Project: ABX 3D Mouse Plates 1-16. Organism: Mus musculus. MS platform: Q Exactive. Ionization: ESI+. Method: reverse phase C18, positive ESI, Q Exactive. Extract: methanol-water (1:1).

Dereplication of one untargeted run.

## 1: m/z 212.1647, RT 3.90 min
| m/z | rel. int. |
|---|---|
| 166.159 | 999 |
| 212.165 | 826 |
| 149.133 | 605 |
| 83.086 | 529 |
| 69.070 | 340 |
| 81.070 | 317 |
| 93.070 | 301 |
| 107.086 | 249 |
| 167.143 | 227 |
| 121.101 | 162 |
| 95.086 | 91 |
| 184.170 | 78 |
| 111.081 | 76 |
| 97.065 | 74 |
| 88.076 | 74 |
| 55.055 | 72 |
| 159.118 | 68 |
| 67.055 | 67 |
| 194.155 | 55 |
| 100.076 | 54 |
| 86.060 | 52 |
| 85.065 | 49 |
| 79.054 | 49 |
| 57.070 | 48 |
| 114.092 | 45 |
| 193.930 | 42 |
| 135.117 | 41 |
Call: Level 3: related to the [M+H-H2O]+ ion of Dodecanedioic acid, O=C(O)CCCCCCCCCCC(=O)O, with +HN -O (-0.9840 Da). Ion formula C12H22NO2+. Treat the relationship as a lead only.
Peak formulas, by exact mass: 55.055: C4H7+ | 57.070: C4H9+ | 67.055: C5H7+ | 69.070: C5H9+ | 79.054: C6H7+ | 81.070: C6H9+ | 83.086: C6H11+ | 85.065: C5H9O+ | 88.076: C4H10NO+ | 93.070: C7H9+ | 95.086: C7H11+ | 97.065: C6H9O+ | 107.086: C8H11+ | 111.081: C7H11O+ | 114.092: C6H12NO+ (C6H10O lost) | 121.101: C9H13+ (C3H9NO2 lost) | 135.117: C10H15+ (C2H7NO2 lost) | 149.133: C11H17+ (CH5NO2 lost) | 159.118: C12H15+ (2 H2O + NH3 lost) | 166.159: C11H20N+ (CH2O2 lost) | 167.143: C11H19O+ (CH3NO lost) | 212.165: C12H22NO2+ (precursor)

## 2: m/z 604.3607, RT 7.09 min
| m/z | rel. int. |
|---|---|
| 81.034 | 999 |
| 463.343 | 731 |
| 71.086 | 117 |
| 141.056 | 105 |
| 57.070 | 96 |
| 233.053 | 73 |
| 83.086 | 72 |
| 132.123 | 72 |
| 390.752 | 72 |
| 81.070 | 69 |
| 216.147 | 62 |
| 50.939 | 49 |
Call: Composition C30H55NO9P+; not identified further. Likely class: Glycerophospholipids.
Peak formulas, by exact mass: 57.070: C4H9+ | 71.086: C5H11+ | 81.034: C5H5O+ | 81.070: C6H9+ | 83.086: C6H11+ | 141.056: C7H9O3+ | 463.343: C28H47O5+

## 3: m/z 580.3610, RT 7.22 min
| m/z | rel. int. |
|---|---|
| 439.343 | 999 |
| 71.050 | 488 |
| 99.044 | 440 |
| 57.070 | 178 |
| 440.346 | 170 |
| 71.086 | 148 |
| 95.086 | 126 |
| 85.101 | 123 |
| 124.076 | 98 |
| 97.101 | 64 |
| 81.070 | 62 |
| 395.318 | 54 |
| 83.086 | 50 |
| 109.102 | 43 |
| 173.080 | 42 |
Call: Composition C28H55NO9P+; not identified further. Likely class: Glycerophospholipids.
Peak formulas, by exact mass: 57.070: C4H9+ | 71.050: C4H7O+ | 71.086: C5H11+ | 81.070: C6H9+ | 83.086: C6H11+ | 85.101: C6H13+ | 95.086: C7H11+ | 97.101: C7H13+ | 99.044: C5H7O2+ | 109.102: C8H13+ | 124.076: C7H10NO+ | 173.080: C8H13O4+ | 395.318: C24H43O4+ | 439.343: C26H47O5+

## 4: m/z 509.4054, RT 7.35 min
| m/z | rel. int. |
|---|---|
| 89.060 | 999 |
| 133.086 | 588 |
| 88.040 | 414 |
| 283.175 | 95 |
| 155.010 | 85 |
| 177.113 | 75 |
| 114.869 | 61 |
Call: Composition C27H57O8+; not identified further. This ion alone may not settle the call.
Peak formulas, by exact mass: 283.175: C12H27O7+
